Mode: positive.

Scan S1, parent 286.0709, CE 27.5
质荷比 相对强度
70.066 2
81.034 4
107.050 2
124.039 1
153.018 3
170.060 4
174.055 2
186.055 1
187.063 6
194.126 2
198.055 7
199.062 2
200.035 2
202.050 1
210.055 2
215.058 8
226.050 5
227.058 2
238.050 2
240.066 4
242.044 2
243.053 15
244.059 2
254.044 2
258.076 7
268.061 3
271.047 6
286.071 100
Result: C15H12NO5+; most likely C15H11NO5 as [M+H]+. No structure assigned.
Assigned peaks: 286.071 = C15H12NO5+ (precursor); 271.047 = C14H9NO5+•; 268.061 = C15H10NO4+ loss of H2O; 258.076 = C14H12NO4+ loss of CO; 254.044 = C14H8NO4+ loss of CH4O; 243.053 = C13H9NO4+•; 242.044 = C13H8NO4+ loss of C2H4O; 240.066 = C14H10NO3+ loss of CH2O2; 238.050 = C14H8NO3+ loss of CH4O2; 227.058 = C13H9NO3+•; 226.050 = C13H8NO3+ loss of C2H4O2; 215.058 = C12H9NO3+•; 210.055 = C13H8NO2+ loss of C2H4O3; 202.050 = C11H8NO3+ loss of C4H4O2; 200.035 = C11H6NO3+ loss of C4H6O2; 199.062 = C12H9NO2+•; 198.055 = C12H8NO2+ loss of C3H4O3; 187.063 = C11H9NO2+•; 186.055 = C11H8NO2+; 174.055 = C10H8NO2+; 170.060 = C11H8NO+; 153.018 = C7H5O4+; 124.039 = C6H6NO2+; 107.050 = C7H7O+; 81.034 = C5H5O+
Structure candidates for C15H11NO5 [M+H]+, most likely first: COC1=CC(=O)c2c(c(O)c3cc(C)[nH]cc-3c2=O)C1=O 0.19; 1-(7-methoxy-4-methyl-2-oxochromen-6-yl)pyrrole-2,5-dione, COc1cc2oc(=O)cc(C)c2cc1N1C(=O)C=CC1=O 0.04; COc1cccc2[nH]cc(C3=C(O)C(=O)C=C(O)C3=O)c12 0.04; none of these 0.73

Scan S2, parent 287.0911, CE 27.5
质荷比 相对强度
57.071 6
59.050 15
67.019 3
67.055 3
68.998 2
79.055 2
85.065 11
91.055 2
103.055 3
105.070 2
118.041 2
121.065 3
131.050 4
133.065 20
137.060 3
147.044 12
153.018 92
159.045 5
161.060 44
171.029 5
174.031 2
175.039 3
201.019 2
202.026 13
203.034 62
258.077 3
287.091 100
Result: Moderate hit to isosakuranetin, COc1ccc(C2CC(=O)c3c(O)cc(O)cc3O2)cc1; C16H14O5 as [M+H]+. The formula is firmer than the structure. Class: Flavonoids. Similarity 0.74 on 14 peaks.
Assigned peaks: 287.091 = C16H15O5+ (precursor); 171.029 = C7H7O5+; 161.060 = C10H9O2+; 153.018 = C7H5O4+; 137.060 = C8H9O2+; 133.065 = C9H9O+; 121.065 = C8H9O+; 105.070 = C8H9+; 103.055 = C8H7+; 79.055 = C6H7+; 68.998 = C3HO2+; 67.019 = C4H3O+

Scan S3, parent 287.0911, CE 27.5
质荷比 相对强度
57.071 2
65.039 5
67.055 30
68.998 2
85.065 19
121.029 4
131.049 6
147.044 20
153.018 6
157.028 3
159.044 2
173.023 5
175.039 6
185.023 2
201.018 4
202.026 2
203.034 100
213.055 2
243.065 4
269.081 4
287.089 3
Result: C16H15O5+; most likely C16H14O5 as [M+H]+. No structure assigned. Class: Coumarins and derivatives.
Assigned peaks: 287.089 = C16H15O5+ (precursor); 269.081 = C16H13O4+ loss of H2O; 203.034 = C11H7O4+ loss of C5H8O; 175.039 = C10H7O3+; 153.018 = C7H5O4+; 147.044 = C9H7O2+; 131.049 = C9H7O+; 85.065 = C5H9O+; 67.055 = C5H7+; 65.039 = C5H5+
Structure candidates, most likely first: Heraclenin, CC1(C)OC1COc1c2occc2cc2ccc(=O)oc12 as [M+H]+ 0.27; HY-N3480, C=C(C)C(O)COc1c2occc2cc2ccc(=O)oc12 as [M+H]+ 0.07; Heraclenol, CC(C)(O)C(O)COc1c2occc2cc2ccc(=O)oc12 as [M+H-H2O]+ 0.05; none of these 0.61

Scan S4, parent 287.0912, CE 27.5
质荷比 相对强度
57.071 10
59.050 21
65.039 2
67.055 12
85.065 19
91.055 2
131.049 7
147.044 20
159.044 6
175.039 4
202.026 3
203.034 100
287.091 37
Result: C16H15O5+; most likely C16H14O5 as [M+H]+. No structure assigned. Class: Coumarins and derivatives.
Assigned peaks: 287.091 = C16H15O5+ (precursor); 203.034 = C11H7O4+ loss of C5H8O; 175.039 = C10H7O3+; 159.044 = C10H7O2+; 147.044 = C9H7O2+; 131.049 = C9H7O+; 85.065 = C5H9O+; 67.055 = C5H7+; 59.050 = C3H7O+; 57.071 = C4H9+
Structure candidates, most likely first: Heraclenin, CC1(C)OC1COc1c2occc2cc2ccc(=O)oc12 as [M+H]+ 0.27; HY-N3480, C=C(C)C(O)COc1c2occc2cc2ccc(=O)oc12 as [M+H]+ 0.07; Heraclenol, CC(C)(O)C(O)COc1c2occc2cc2ccc(=O)oc12 as [M+H-H2O]+ 0.05; none of these 0.61

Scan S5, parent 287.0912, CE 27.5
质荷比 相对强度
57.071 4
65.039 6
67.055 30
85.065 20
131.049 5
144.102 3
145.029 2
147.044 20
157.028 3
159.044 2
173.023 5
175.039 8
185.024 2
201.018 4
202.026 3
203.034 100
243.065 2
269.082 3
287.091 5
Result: C16H15O5+; most likely C16H14O5 as [M+H]+. No structure assigned. Class: Coumarins and derivatives.
Assigned peaks: 287.091 = C16H15O5+ (precursor); 203.034 = C11H7O4+ loss of C5H8O; 175.039 = C10H7O3+; 147.044 = C9H7O2+; 131.049 = C9H7O+; 85.065 = C5H9O+; 67.055 = C5H7+; 65.039 = C5H5+
Structure candidates, most likely first: Heraclenin, CC1(C)OC1COc1c2occc2cc2ccc(=O)oc12 as [M+H]+ 0.27; HY-N3480, C=C(C)C(O)COc1c2occc2cc2ccc(=O)oc12 as [M+H]+ 0.07; Heraclenol, CC(C)(O)C(O)COc1c2occc2cc2ccc(=O)oc12 as [M+H-H2O]+ 0.05; none of these 0.61

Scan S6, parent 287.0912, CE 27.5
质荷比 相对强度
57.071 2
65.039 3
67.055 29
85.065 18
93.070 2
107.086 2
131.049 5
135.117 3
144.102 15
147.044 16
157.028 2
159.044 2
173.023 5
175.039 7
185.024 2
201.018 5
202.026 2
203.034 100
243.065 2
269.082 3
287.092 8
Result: C16H15O5+; most likely C16H14O5 as [M+H]+. No structure assigned. Class: Coumarins and derivatives.
Assigned peaks: 287.092 = C16H15O5+ (precursor); 203.034 = C11H7O4+ loss of C5H8O; 175.039 = C10H7O3+; 147.044 = C9H7O2+; 131.049 = C9H7O+; 85.065 = C5H9O+; 67.055 = C5H7+
Structure candidates, most likely first: Heraclenin, CC1(C)OC1COc1c2occc2cc2ccc(=O)oc12 as [M+H]+ 0.27; HY-N3480, C=C(C)C(O)COc1c2occc2cc2ccc(=O)oc12 as [M+H]+ 0.07; Heraclenol, CC(C)(O)C(O)COc1c2occc2cc2ccc(=O)oc12 as [M+H-H2O]+ 0.05; none of these 0.61

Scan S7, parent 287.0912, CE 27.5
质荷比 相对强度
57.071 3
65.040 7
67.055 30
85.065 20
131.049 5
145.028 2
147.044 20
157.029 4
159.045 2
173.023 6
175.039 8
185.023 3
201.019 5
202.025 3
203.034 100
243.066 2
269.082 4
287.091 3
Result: C16H15O5+; most likely C16H14O5 as [M+H]+. No structure assigned. Class: Coumarins and derivatives.
Assigned peaks: 287.091 = C16H15O5+ (precursor); 269.082 = C16H13O4+ loss of H2O; 203.034 = C11H7O4+ loss of C5H8O; 175.039 = C10H7O3+; 147.044 = C9H7O2+; 131.049 = C9H7O+; 85.065 = C5H9O+; 67.055 = C5H7+; 65.040 = C5H5+
Structure candidates, most likely first: Heraclenin, CC1(C)OC1COc1c2occc2cc2ccc(=O)oc12 as [M+H]+ 0.27; HY-N3480, C=C(C)C(O)COc1c2occc2cc2ccc(=O)oc12 as [M+H]+ 0.07; Heraclenol, CC(C)(O)C(O)COc1c2occc2cc2ccc(=O)oc12 as [M+H-H2O]+ 0.05; none of these 0.61

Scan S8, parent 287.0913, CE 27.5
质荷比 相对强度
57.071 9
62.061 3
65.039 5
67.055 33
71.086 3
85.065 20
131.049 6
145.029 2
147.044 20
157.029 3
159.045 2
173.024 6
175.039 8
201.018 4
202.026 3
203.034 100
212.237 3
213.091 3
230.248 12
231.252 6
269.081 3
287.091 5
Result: C16H15O5+; most likely C16H14O5 as [M+H]+. No structure assigned. Class: Coumarins and derivatives.
Assigned peaks: 287.091 = C16H15O5+ (precursor); 203.034 = C11H7O4+ loss of C5H8O; 175.039 = C10H7O3+; 147.044 = C9H7O2+; 131.049 = C9H7O+; 85.065 = C5H9O+; 67.055 = C5H7+; 65.039 = C5H5+; 57.071 = C4H9+
Structure candidates, most likely first: Heraclenin, CC1(C)OC1COc1c2occc2cc2ccc(=O)oc12 as [M+H]+ 0.27; HY-N3480, C=C(C)C(O)COc1c2occc2cc2ccc(=O)oc12 as [M+H]+ 0.07; Heraclenol, CC(C)(O)C(O)COc1c2occc2cc2ccc(=O)oc12 as [M+H-H2O]+ 0.05; none of these 0.61

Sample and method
Source given for the study: Citrus trifoliata
Mass spectrometer: Q Exactive
Title: Reference metabolome of Citrus trifoliata, several tissues, redundant spectra removed
